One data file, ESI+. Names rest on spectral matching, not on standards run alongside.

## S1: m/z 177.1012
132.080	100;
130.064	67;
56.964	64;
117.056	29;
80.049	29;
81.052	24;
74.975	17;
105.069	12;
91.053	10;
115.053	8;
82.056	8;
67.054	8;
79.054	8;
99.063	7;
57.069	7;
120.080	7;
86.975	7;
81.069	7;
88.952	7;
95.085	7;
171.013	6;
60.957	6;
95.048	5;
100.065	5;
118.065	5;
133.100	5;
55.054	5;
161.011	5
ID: Ion formula C10H13N2O+; adduct and structure open. Estimated probability 0.93. Retention time: 210 s.
Chance of each structure for C10H12N2O [M+H]+: N-Formylnornicotine, O=CN1CCCC1c1cccnc1 11% | other 89%
Annotated peaks: m/z 55.054 C4H7+ | m/z 57.069 C4H9+ | m/z 67.054 C5H7+ | m/z 79.054 C6H7+ (loss of C4H6N2O) | m/z 80.049 C5H6N+ (loss of C5H7NO) | m/z 81.069 C6H9+ (loss of C4H4N2O) | m/z 91.053 C7H7+ (loss of C3H6N2O) | m/z 95.048 C6H7O+ (loss of C4H6N2) | m/z 95.085 C7H11+ (loss of C3H2N2O) | m/z 105.069 C8H9+ (loss of C2H4N2O) | m/z 115.053 C9H7+ (loss of CH6N2O) | m/z 117.056 C8H7N+• | m/z 118.065 C8H8N+ (loss of C2H5NO) | m/z 120.080 C8H10N+ (loss of C2H3NO) | m/z 130.064 C9H8N+ (loss of CH5NO) | m/z 132.080 C9H10N+ (loss of CH3NO)

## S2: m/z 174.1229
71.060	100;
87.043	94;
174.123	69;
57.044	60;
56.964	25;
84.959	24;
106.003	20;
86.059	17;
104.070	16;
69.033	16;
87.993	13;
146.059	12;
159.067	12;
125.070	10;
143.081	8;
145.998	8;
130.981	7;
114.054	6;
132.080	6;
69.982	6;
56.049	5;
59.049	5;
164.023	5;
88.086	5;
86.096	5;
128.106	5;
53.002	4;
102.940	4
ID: Likely formula C7H15N3O2 ([M+H]+, ion C7H16N3O2+). Class: Carboxylic acids and derivatives. Estimated probability 0.96. Retention time: 211 s.
Chance of each structure for C7H15N3O2 [M+H]+: CN=C(NC)NCCCC(=O)O (in silico) 21% | other 79%
Annotated peaks: m/z 53.002 C3HO+ | m/z 56.049 C3H6N+ | m/z 57.044 C2H5N2+ | m/z 69.033 C4H5O+ | m/z 71.060 C3H7N2+ | m/z 86.059 C4H8NO+ (loss of C3H8N2O) | m/z 86.096 C5H12N+ (loss of C2H4N2O2) | m/z 87.043 C4H7O2+ (loss of C3H9N3) | m/z 88.086 C3H10N3+ (loss of C4H6O2) | m/z 104.070 C4H10NO2+ (loss of C3H6N2) | m/z 114.054 C5H8NO2+ (loss of C2H8N2) | m/z 125.070 C6H9N2O+ (loss of CH7NO) | m/z 143.081 C6H11N2O2+ (loss of CH5N) | m/z 174.123 precursor

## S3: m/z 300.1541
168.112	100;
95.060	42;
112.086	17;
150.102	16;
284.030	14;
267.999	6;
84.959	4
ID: Likely formula C13H21N3O5 ([M+H]+, ion C13H22N3O5+). Estimated probability 0.91. Retention time: 216 s.
Chance of each structure for C13H21N3O5 [M+H]+: CCC(=O)NCCc1cn(C2OC(CO)C(O)C2O)cn1 35% | other 65%
Annotated peaks: m/z 95.060 C5H7N2+ | m/z 112.086 C5H10N3+ | m/z 150.102 C8H12N3+ | m/z 168.112 C8H14N3O+

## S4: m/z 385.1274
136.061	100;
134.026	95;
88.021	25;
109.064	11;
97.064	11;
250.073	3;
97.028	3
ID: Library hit: S-adenosylhomocysteine; C14H20N6O5S; [M+H]+; Nc1ncnc2c1ncn2C1OC(CSCCC(N)C(=O)O)C(O)C1O. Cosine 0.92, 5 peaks. Retention time: 218 s.
Annotated peaks: m/z 88.021 C3H6NS+ | m/z 97.028 C5H5O2+ | m/z 134.026 C4H8NO2S+ (piece *SCCC(N)C(=O)O) | m/z 136.061 C5H6N5+ protonated adenine

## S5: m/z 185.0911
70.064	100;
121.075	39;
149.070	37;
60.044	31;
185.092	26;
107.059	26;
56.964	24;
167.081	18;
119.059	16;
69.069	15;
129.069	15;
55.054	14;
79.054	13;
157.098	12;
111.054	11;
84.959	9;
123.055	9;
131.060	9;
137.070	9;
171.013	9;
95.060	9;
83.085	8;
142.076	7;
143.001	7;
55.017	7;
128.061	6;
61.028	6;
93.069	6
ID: Likely formula C8H12N2O3 ([M+H]+, ion C8H13N2O3+). Estimated probability 0.87. Retention time: 221 s.
Chance of each structure for C8H12N2O3 [M+H]+: O=C1NC(CO)C(=O)N2CCCC12 41% | O=C1C(CO)NC(=O)N2CCCC12 3% | other 56%
Annotated peaks: m/z 55.017 C3H3O+ | m/z 55.054 C4H7+ | m/z 60.044 C2H6NO+ | m/z 61.028 C2H5O2+ | m/z 69.069 C5H9+ | m/z 70.064 C4H8N+ | m/z 79.054 C6H7+ | m/z 83.085 C6H11+ | m/z 93.069 C7H9+ (loss of CH4N2O3) | m/z 95.060 C5H7N2+ (loss of C3H6O3) | m/z 107.059 C6H7N2+ (loss of C2H6O3) | m/z 111.054 C5H7N2O+ (loss of C3H6O2) | m/z 119.059 C7H7N2+ (loss of CH6O3) | m/z 121.075 C7H9N2+ (loss of CH2O2 + H2O) | m/z 123.055 C6H7N2O+ (loss of C2H6O2) | m/z 131.060 C8H7N2+ (loss of 3 H2O) | m/z 137.070 C7H9N2O+ (loss of CH4O2) | m/z 149.070 C8H9N2O+ (loss of 2 H2O) | m/z 167.081 C8H11N2O2+ (loss of H2O) | m/z 185.092 precursor

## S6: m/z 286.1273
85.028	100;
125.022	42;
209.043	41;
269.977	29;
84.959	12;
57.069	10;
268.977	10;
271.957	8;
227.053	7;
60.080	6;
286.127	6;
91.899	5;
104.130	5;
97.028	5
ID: Ion formula C13H20NO6+; adduct and structure open. Estimated probability 0.99. Retention time: 231 s.
Annotated peaks: m/z 57.069 C4H9+ | m/z 60.080 C3H10N+ | m/z 85.028 C4H5O2+ | m/z 97.028 C5H5O2+ | m/z 125.022 C6H5O3+ | m/z 209.043 C10H9O5+ (loss of C3H11NO) | m/z 227.053 C10H11O6+ (loss of C3H9N) | m/z 286.127 precursor

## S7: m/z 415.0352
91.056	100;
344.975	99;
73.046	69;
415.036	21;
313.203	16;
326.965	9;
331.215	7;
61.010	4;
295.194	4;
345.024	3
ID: Unknown. Retention time: 235 s.

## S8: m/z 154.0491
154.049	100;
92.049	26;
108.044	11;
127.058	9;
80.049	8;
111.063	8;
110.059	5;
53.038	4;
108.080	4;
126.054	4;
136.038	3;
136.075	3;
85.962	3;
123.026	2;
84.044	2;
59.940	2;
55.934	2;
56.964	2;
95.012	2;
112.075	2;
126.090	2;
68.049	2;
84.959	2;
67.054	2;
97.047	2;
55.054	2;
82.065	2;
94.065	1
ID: Likely formula C7H7NO3 ([M+H]+, ion C7H8NO3+). Estimated probability 0.90. Retention time: 241 s.
Chance of each structure for C7H7NO3 [M+H]+: 5-Aminosalicylic acid, Nc1ccc(O)c(C(=O)O)c1 19% | 5-methyl-4-oxo-1H-pyridine-3-carboxylic acid, Cc1c[nH]cc(C(=O)O)c1=O 5% | 6-hydroxy-5-iminocyclohexa-1,3-diene-1-carboxylic acid, N=C1C=CC=C(C(=O)O)C1O 3% | other 73%
Annotated peaks: m/z 53.038 C4H5+ | m/z 55.054 C4H7+ (loss of C3HNO3) | m/z 67.054 C5H7+ (loss of C2HNO3) | m/z 68.049 C4H6N+ (loss of C3H2O3) | m/z 80.049 C5H6N+ (loss of C2H2O3) | m/z 82.065 C5H8N+ (loss of C2O3) | m/z 84.044 C4H6NO+ (loss of C3H2O2) | m/z 92.049 C6H6N+ (loss of CH2O3) | m/z 95.012 C5H3O2+ (loss of C2H5NO) | m/z 108.044 C6H6NO+ (loss of CH2O2) | m/z 110.059 C6H8NO+ (loss of CO2) | m/z 126.054 C6H8NO2+ (loss of CO) | m/z 136.038 C7H6NO2+ (loss of H2O) | m/z 154.049 precursor

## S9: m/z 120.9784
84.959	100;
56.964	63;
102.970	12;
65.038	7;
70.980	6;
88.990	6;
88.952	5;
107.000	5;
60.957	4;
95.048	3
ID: No confident match or formula. Retention time: 243 s.

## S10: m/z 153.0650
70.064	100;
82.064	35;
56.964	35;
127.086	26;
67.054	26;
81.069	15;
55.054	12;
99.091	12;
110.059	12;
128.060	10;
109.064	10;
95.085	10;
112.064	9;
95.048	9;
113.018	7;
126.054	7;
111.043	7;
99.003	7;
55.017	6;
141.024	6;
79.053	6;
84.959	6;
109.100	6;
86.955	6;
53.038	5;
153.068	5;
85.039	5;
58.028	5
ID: Ion formula C7H9N2O2+; adduct and structure open. Estimated probability 0.99. Retention time: 246 s.
Annotated peaks: m/z 53.038 C4H5+ | m/z 55.017 C3H3O+ (loss of C4H6N2O) | m/z 55.054 C4H7+ (loss of C3H2N2O2) | m/z 58.028 C2H4NO+ (loss of C5H5NO) | m/z 67.054 C5H7+ (loss of C2H2N2O2) | m/z 70.064 C4H8N+ (loss of C3HNO2) | m/z 79.053 C6H7+ (loss of CH2N2O2) | m/z 81.069 C6H9+ (loss of CN2O2) | m/z 82.064 C5H8N+ (loss of C2HNO2) | m/z 85.039 C3H5N2O+ (loss of C4H4O) | m/z 95.048 C6H7O+ (loss of CH2N2O) | m/z 110.059 C6H8NO+ (loss of HNCO) | m/z 111.043 C6H7O2+ (loss of CH2N2) | m/z 126.054 C6H8NO2+ (loss of HCN)

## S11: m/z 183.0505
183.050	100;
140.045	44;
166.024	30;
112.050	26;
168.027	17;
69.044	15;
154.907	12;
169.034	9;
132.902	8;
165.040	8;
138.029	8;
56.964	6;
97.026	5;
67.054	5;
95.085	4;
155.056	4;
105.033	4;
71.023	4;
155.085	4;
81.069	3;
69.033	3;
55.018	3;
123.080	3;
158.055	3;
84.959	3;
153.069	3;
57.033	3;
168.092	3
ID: Likely formula C6H6N4O3 ([M+H]+, ion C6H7N4O3+). Estimated probability 1.00. Retention time: 253 s.
Chance of each structure for C6H6N4O3 [M+H]+: 7-Methyluric acid, Cn1c(=O)[nH]c2[nH]c(=O)[nH]c(=O)c21 46% | 8-methoxy-3,7-dihydropurine-2,6-dione, COc1nc2[nH]c(=O)[nH]c(=O)c2[nH]1 11% | 7-methoxy-3H-purine-2,6-dione, COn1cnc2[nH]c(=O)[nH]c(=O)c21 4% | 2-methoxy-7,9-dihydro-1H-purine-6,8-dione, COc1nc2[nH]c(=O)[nH]c2c(=O)[nH]1 4% | COc1[nH]c(=O)nc2[nH]c(=O)[nH]c12 (in silico) 3% | other 32%
Annotated peaks: m/z 55.018 C3H3O+ | m/z 57.033 C3H5O+ | m/z 69.033 C4H5O+ | m/z 69.044 C3H5N2+ | m/z 71.023 C2H3N2O+ | m/z 97.026 C3H3N3O+• | m/z 112.050 C4H6N3O+ (loss of C2HNO2) | m/z 138.029 C5H4N3O2+ (loss of CH3NO) | m/z 140.045 C5H6N3O2+ (loss of HNCO) | m/z 155.056 C5H7N4O2+ (loss of CO) | m/z 165.040 C6H5N4O2+ (loss of H2O) | m/z 166.024 C6H4N3O3+ (loss of NH3) | m/z 168.027 C5H4N4O3+• | m/z 169.034 C5H5N4O3+ (loss of CH2) | m/z 183.050 precursor

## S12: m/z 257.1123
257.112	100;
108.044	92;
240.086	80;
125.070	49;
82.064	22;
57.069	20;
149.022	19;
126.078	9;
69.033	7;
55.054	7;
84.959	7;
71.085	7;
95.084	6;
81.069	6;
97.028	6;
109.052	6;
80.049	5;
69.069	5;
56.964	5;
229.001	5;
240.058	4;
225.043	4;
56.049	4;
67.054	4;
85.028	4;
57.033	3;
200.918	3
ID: Likely formula C11H16N2O5 ([M+H]+, ion C11H17N2O5+). Estimated probability 0.77. Retention time: 253 s.
Chance of each structure for C11H16N2O5 [M+H]+: 1-(beta-Ribofuranosyl)-1,4-dihydronicotinamide, NC(=O)C1=CN(C2OC(CO)C(O)C2O)C=CC1 49% | O=C(NC1OC(CO)C(O)C1O)C1=CN=CCC1 4% | NC(=O)C1=CN(C2(O)COC(CO)C2O)C=CC1 3% | other 44%
Annotated peaks: m/z 55.054 C4H7+ | m/z 56.049 C3H6N+ | m/z 57.069 C4H9+ | m/z 67.054 C5H7+ | m/z 69.033 C4H5O+ | m/z 69.069 C5H9+ | m/z 71.085 C5H11+ | m/z 80.049 C5H6N+ | m/z 81.069 C6H9+ | m/z 82.064 C5H8N+ | m/z 95.084 C7H11+ | m/z 97.028 C5H5O2+ | m/z 108.044 C6H6NO+ | m/z 125.070 C6H9N2O+ | m/z 149.022 C8H5O3+ | m/z 240.086 C11H14NO5+ (loss of NH3) | m/z 257.112 precursor

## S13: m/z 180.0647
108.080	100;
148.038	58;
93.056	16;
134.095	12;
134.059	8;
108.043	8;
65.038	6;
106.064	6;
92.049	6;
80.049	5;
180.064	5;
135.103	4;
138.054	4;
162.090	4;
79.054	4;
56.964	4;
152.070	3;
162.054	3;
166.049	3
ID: Ion formula C9H10NO3+; adduct and structure open. Estimated probability 0.99. Retention time: 257 s.
Annotated peaks: m/z 65.038 C5H5+ | m/z 80.049 C5H6N+ | m/z 92.049 C6H6N+ (loss of C3H4O3) | m/z 93.056 C6H7N+• | m/z 106.064 C7H8N+ (loss of C2H2O3) | m/z 108.043 C6H6NO+ (loss of C3H4O2) | m/z 108.080 C7H10N+ (loss of C2O3) | m/z 134.059 C8H8NO+ (loss of CH2O2) | m/z 138.054 C7H8NO2+ (loss of C2H2O) | m/z 148.038 C8H6NO2+ (loss of CH4O) | m/z 180.064 precursor

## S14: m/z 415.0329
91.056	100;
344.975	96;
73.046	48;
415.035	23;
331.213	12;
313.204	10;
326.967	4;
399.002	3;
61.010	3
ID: No annotation. Retention time: 269 s.

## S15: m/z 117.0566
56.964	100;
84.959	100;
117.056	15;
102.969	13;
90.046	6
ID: No confident match or formula. Retention time: 272 s.

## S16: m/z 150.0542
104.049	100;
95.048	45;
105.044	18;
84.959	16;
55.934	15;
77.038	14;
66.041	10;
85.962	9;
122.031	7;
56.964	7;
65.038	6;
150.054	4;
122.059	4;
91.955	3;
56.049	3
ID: Ion formula C8H8NO2+; adduct and structure open. Estimated probability 0.94. Retention time: 273 s.
Annotated peaks: m/z 65.038 C5H5+ (loss of C3H3NO2) | m/z 77.038 C6H5+ (loss of C2H3NO2) | m/z 95.048 C6H7O+ (loss of C2HNO) | m/z 104.049 C7H6N+ (loss of CH2O2) | m/z 150.054 precursor

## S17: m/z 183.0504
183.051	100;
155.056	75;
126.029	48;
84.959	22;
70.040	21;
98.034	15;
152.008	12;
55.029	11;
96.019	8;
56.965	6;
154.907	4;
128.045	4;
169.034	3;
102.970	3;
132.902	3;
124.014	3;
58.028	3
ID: 1-methyluric acid, C6H6N4O3, [M+H]+, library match (level 2). SMILES Cn1c(=O)[nH]c2[nH]c(=O)[nH]c2c1=O A positional isomer or stereoisomer could give the same spectrum. Class: Imidazopyrimidines. Retention time: 280 s.
Annotated peaks: m/z 55.029 C2H3N2+ | m/z 58.028 C2H4NO+ | m/z 96.019 C3H2N3O+ (loss of C3H5NO2) | m/z 98.034 C3H4N3O+ (loss of C3H3NO2) | m/z 124.014 C4H2N3O2+ (loss of C2H5NO) | m/z 126.029 C4H4N3O2+ (loss of C2H3NO) | m/z 128.045 C4H6N3O2+ (loss of C2HNO) | m/z 155.056 C5H7N4O2+ (loss of CO) | m/z 183.051 precursor

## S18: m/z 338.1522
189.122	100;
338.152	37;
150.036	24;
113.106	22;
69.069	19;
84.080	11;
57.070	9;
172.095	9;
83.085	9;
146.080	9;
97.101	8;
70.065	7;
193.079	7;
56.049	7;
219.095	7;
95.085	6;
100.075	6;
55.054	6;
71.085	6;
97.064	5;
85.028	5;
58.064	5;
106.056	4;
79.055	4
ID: Likely formula C16H23N3O3S ([M+H]+, ion C16H24N3O3S+). Estimated probability 0.91. Retention time: 283 s.
Annotated peaks: m/z 55.054 C4H7+ | m/z 56.049 C3H6N+ | m/z 57.070 C4H9+ | m/z 58.064 C3H8N+ | m/z 69.069 C5H9+ | m/z 70.065 C4H8N+ | m/z 71.085 C5H11+ | m/z 79.055 C6H7+ | m/z 83.085 C6H11+ | m/z 84.080 C5H10N+ | m/z 85.028 C4H5O2+ | m/z 95.085 C7H11+ | m/z 97.064 C6H9O+ | m/z 97.101 C7H13+ | m/z 100.075 C5H10NO+ | m/z 113.106 C6H13N2+ | m/z 146.080 C6H12NO3+ | m/z 150.036 C8H8NS+ | m/z 172.095 C8H14NO3+ | m/z 189.122 C8H17N2O3+ | m/z 193.079 C10H13N2S+ | m/z 338.152 precursor

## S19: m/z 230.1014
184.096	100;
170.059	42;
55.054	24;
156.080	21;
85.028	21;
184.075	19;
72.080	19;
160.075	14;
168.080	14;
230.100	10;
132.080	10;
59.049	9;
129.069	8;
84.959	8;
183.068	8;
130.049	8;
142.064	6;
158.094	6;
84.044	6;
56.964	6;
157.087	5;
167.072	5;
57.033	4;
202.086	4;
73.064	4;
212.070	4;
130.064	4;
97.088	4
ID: Ion formula C10H16NO5+; adduct and structure open. Class: Carboxylic acids and derivatives. Estimated probability 1.00. Retention time: 286 s.
Chance of each structure for C10H15NO5 [M+H]+: CC(C)C(NC(=O)C1=COCCO1)C(=O)O 53% | CC(C)C(NC(=O)C1CCC(=O)O1)C(=O)O (in silico) 3% | other 44%
Annotated peaks: m/z 55.054 C4H7+ | m/z 57.033 C3H5O+ | m/z 59.049 C3H7O+ | m/z 72.080 C4H10N+ | m/z 73.064 C4H9O+ | m/z 84.044 C4H6NO+ | m/z 85.028 C4H5O2+ | m/z 130.049 C5H8NO3+ | m/z 132.080 C9H10N+ (loss of CH6O5) | m/z 184.096 C9H14NO3+ (loss of CH2O2) | m/z 230.100 precursor

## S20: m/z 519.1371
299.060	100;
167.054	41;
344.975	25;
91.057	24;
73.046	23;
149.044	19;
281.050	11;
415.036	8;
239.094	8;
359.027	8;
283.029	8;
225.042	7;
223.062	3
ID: Not annotated. Retention time: 288 s.

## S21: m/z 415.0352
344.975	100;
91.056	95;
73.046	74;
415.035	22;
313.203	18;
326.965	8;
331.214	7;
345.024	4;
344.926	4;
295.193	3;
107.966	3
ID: Not annotated. Retention time: 293 s.

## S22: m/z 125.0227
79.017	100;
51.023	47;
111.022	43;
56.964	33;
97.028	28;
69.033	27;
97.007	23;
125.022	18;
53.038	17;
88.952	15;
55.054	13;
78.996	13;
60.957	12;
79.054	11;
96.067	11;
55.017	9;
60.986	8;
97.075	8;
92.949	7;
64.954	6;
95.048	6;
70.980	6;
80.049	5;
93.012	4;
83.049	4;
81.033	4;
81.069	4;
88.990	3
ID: Ion formula C6H5O3+; adduct and structure open. Estimated probability 0.94. Retention time: 297 s.
Annotated peaks: m/z 51.023 C4H3+ (loss of C2H2O3) | m/z 53.038 C4H5+ (loss of C2O3) | m/z 55.017 C3H3O+ (loss of C3H2O2) | m/z 69.033 C4H5O+ (loss of C2O2) | m/z 79.017 C5H3O+ (loss of CH2O2) | m/z 97.028 C5H5O2+ (loss of CO) | m/z 125.022 precursor

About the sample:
Source: Homo sapiens
Instrument: Orbitrap Fusion Lumos
Sample: method: C18 HSS T3, positive mode; group: suite 2 material B; extract: cold ethanol protein precipitation; material: plasma (NIST RM 8231 suite)
Title: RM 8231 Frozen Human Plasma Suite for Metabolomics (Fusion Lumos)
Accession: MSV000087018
